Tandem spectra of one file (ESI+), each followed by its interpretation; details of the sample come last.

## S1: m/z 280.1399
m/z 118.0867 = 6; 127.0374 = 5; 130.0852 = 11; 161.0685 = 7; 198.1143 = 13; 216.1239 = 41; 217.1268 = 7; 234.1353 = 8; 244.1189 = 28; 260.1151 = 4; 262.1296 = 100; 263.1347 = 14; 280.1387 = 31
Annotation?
Ion C11H22NO7+, likely [M+H]+ of C11H21NO7; structure open. Likely class: Carboxylic acids and derivatives. Confidence 0.97. RT 22 s.
Fragment ions: 118.0867: C5H12NO2+; 198.1143: C10H16NO3+ (loss of CH6O4); 216.1239: C10H18NO4+ (loss of CH2O2 + H2O); 234.1353: C10H20NO5+ (loss of CH2O2); 244.1189: C11H18NO5+ (loss of 2 H2O); 262.1296: C11H20NO6+ (loss of H2O); 280.1387: C11H22NO7+ (precursor)
Chance of each structure for C11H21NO7 [M+H]+: 0.15 N-(1-Deoxy-1-fructosyl)valine, CC(C)C(NCC1(O)OC(CO)C(O)C1O)C(=O)O; 0.08 CC(C)C(NCC(=O)C(O)C(O)C(O)CO)C(=O)O; 0.07 N-(1-deoxy-fructopyranos-1-yl)-valine betaine, CC(C)C(NCC1(O)OCC(O)C(O)C1O)C(=O)O; 0.70 something else

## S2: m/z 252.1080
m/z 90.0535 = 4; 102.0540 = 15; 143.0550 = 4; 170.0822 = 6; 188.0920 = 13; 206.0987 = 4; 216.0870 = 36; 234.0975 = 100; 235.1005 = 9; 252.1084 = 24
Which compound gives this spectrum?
Ion C9H18NO7+, likely [M+H]+ of C9H17NO7; structure open. Likely class: Carboxylic acids and derivatives. Confidence 0.97. RT 17 s.
Fragment ions: 102.0540: C4H8NO2+; 170.0822: C8H12NO3+ (loss of CH6O4); 188.0920: C8H14NO4+ (loss of CH2O2 + H2O); 216.0870: C9H14NO5+ (loss of 2 H2O); 234.0975: C9H16NO6+ (loss of H2O); 252.1084: C9H18NO7+ (precursor)
Chance of each structure for C9H17NO7 [M+H]+: 0.21 N-(1-Deoxy-1-fructosyl)alanine, CC(NCC1(O)OC(CO)C(O)C1O)C(=O)O; 0.16 N-(1-deoxy-fructopyranos-1-yl)-alanine betaine, CC(NCC1(O)OCC(O)C(O)C1O)C(=O)O; 0.14 CC(NC(C=O)C(O)C(O)C(O)CO)C(=O)O; 0.04 CC(NCC(=O)C(O)C(O)C(O)CO)C(=O)O; 0.45 something else

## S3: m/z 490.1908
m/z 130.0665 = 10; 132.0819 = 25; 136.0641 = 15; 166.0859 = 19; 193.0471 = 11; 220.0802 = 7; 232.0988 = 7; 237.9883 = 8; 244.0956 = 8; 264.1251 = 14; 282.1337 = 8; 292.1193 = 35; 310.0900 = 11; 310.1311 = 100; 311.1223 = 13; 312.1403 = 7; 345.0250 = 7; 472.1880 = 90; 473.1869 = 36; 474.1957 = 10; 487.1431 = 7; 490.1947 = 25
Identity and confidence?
Ion C21H32NO12+, likely [M+H]+ of C21H31NO12; structure open. Confidence 0.93. RT 66 s.
Fragment ions: 130.0665: C9H8N+; 132.0819: C9H10N+; 166.0859: C9H12NO2+; 232.0988: C13H14NO3+; 244.0956: C14H14NO3+; 264.1251: C14H18NO4+; 282.1337: C14H20NO5+; 292.1193: C15H18NO5+; 310.1311: C15H20NO6+; 473.1869: C21H31NO11+•; 490.1947: C21H32NO12+ (precursor)
Chance of each structure for C21H31NO12 [M+H]+: 0.30 O=C(O)C(Cc1ccccc1)NCC1(O)OCC(O)C(OC2OC(CO)C(O)C(O)C2O)C1O; 0.05 O=C(O)C(Cc1ccccc1)NCC1(O)OC(CO)C(OC2OC(CO)C(O)C(O)C2O)C1O (in silico); 0.65 something else

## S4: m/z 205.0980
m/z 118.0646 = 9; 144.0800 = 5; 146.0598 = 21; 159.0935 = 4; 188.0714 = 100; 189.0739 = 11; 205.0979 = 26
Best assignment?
[M+H]+ of Tryptophan (C11H12N2O2); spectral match. NC(Cc1c[nH]c2ccccc12)C(=O)O The isomer O=C(O)CNCc1c[nH]c2ccccc12 fits about as well. Class: Organoheterocyclic compounds > Indoles and derivatives. RT 112 s.
Fragment ions: 118.0646: C8H8N+ (loss of C3H5NO2); 144.0800: C10H10N+ (loss of CH3NO2); 146.0598: C9H8NO+ (loss of C2H5NO); 188.0714: C11H10NO2+ (loss of NH3); 205.0979: C11H13N2O2+ (precursor)

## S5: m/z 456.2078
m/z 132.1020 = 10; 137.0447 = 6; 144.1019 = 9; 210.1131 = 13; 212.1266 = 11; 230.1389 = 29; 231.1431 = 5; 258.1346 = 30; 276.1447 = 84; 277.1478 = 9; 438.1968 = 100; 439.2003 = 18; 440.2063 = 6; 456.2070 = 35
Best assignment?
Ion C18H34NO12+, likely [M+H]+ of C18H33NO12; structure open. Confidence 0.96. RT 45 s.
Fragment ions: 132.1020: C6H14NO2+; 137.0447: C4H9O5+; 144.1019: C7H14NO2+; 210.1131: C11H16NO3+; 230.1389: C11H20NO4+; 258.1346: C12H20NO5+; 276.1447: C12H22NO6+; 438.1968: C18H32NO11+ (loss of H2O); 456.2070: C18H34NO12+ (precursor)
Chance of each structure for C18H33NO12 [M+H]+: 0.30 CC(C)CC(NCC1(O)OCC(O)C(OC2OC(CO)C(O)C(O)C2O)C1O)C(=O)O; 0.20 CC(C)CC(NCC1(O)OC(CO)C(OC2OC(CO)C(O)C(O)C2O)C1O)C(=O)O; 0.50 something else

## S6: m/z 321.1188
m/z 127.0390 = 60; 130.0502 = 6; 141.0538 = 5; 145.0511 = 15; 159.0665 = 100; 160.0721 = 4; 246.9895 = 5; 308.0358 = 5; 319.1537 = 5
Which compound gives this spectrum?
Ion C13H21O9+, likely [M+H]+ of C13H20O9; structure open. Confidence 0.92. RT 127 s.
Fragment ions: 127.0390: C6H7O3+; 141.0538: C7H9O3+; 159.0665: C7H11O4+
Chance of each structure for C13H20O9 [M+H]+: 0.16 COC1=CC(=O)OC(C)C1OC1OC(CO)C(O)C(O)C1O (in silico); 0.84 something else

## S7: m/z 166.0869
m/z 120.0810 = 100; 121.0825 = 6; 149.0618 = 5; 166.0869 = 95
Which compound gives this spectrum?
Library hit: Phenylalanine; C9H11NO2; [M+H]+; NC(Cc1ccccc1)C(=O)O. Belongs to Organic acids and derivatives / Carboxylic acids and derivatives. RT 39 s.
Fragment ions: 120.0810: C8H10N+ (loss of CH2O2); 166.0869: C9H12NO2+ (precursor)

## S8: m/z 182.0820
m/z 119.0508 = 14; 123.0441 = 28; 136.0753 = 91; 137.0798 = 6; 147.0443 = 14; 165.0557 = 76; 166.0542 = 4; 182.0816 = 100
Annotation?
Level 2: Tyrosine | C9H11NO3 | [M+H]+ | NC(Cc1ccc(O)cc1)C(=O)O. Class: Organic acids and derivatives / Carboxylic acids and derivatives. RT 37 s.
Fragment ions: 123.0441: C7H7O2+ (loss of C2H5NO); 136.0753: C8H10NO+ (loss of CH2O2); 147.0443: C9H7O2+ (loss of H2O + NH3); 165.0557: C9H9O3+ (loss of NH3); 182.0816: C9H12NO3+ (precursor)

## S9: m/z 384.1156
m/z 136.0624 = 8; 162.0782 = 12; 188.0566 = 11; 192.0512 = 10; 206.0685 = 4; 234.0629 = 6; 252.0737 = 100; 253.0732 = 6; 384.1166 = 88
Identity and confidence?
Level 2: S-N6-succinyladenosine | C14H17N5O8 | [M+H]+ | OC(=O)C(CC(=O)O)Nc1ncnc2c1ncn2C1OC(CO)C(O)C1O. Belongs to Nucleosides, nucleotides, and analogues / Purine nucleosides. RT 120 s.
Fragment ions: 136.0624: C5H6N5+ protonated adenine; 162.0782: C7H8N5+; 206.0685: C8H8N5O2+; 252.0737: C9H10N5O4+ from *n1cnc2c(NC(CC(=O)O)C(=O)O)ncnc21; 253.0732: C13H9N4O2+; 384.1166: C14H18N5O8+ (precursor)

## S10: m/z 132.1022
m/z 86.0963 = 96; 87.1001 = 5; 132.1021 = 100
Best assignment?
Ion C6H14NO2+, likely [M+H]+ of C6H13NO2; structure open. Likely class: Carboxylic acids and derivatives. Confidence 0.99. RT 19 s.
Fragment ions: 86.0963: C5H12N+ (loss of CH2O2); 132.1021: C6H14NO2+ (precursor)
Chance of each structure for C6H13NO2 [M+H]+: 0.10 2-(propylamino)propanoic acid, CCCNC(C)C(=O)O; 0.09 Leucine, CC(C)CC(N)C(=O)O; 0.81 something else

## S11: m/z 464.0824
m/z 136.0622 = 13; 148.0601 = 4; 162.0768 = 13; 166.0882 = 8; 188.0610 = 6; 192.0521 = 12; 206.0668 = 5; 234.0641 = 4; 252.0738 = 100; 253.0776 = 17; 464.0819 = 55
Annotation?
[M+H]+ of C14H18N5O11P. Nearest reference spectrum 2-[[9-[(2S,3S,4R,5R)-3,4-dihydroxy-5-(phosphonooxymethyl)oxolan-2-yl]purin-6-yl]amino]butanedioic acid, O=C(O)CC(Nc1ncnc2c1ncn2C1OC(COP(=O)(O)O)C(O)C1O)C(=O)O; the fit is partial, so an isomer is as likely. Belongs to Nucleosides, nucleotides, and analogues > Purine nucleotides. RT 53 s.
Fragment ions: 136.0622: C5H6N5+; 464.0819: C14H19N5O11P+ (precursor)

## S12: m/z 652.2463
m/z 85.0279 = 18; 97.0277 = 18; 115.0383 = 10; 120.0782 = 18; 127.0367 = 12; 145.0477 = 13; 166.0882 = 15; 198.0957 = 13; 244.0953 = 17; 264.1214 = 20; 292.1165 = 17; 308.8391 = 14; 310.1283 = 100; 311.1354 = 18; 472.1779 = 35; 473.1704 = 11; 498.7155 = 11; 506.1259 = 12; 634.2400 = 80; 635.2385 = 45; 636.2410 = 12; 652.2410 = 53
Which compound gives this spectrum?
Ion C27H42NO17+, likely [M+H]+ of C27H41NO17; structure open. Confidence 0.97. RT 88 s.
Fragment ions: 85.0279: C4H5O2+; 97.0277: C5H5O2+; 115.0383: C5H7O3+; 310.1283: C15H20NO6+; 311.1354: C12H23O9+; 473.1704: C24H27NO9+•; 506.1259: C20H26O15+•; 634.2400: C27H40NO16+ (loss of H2O); 635.2385: C27H41NO16+•; 652.2410: C27H42NO17+ (precursor)
Chance of each structure for C27H41NO17 [M+H]+: 0.07 O=C(O)C(Cc1ccccc1)NCC1(O)OC(CO)C(OC2OC(CO)C(OC3OC(CO)C(O)C(O)C3O)C(O)C2O)C1O (in silico); 0.05 O=C(O)C(Cc1ccccc1)NCC1(O)OCC(O)C(OC2OC(CO)C(OC3OC(CO)C(O)C(O)C3O)C(O)C2O)C1O (in silico); 0.88 something else

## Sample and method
Source: Mus musculus
Mass spectrometer: maXis
Run details: treatment: saline, no Streptococcus; material: liver
Title: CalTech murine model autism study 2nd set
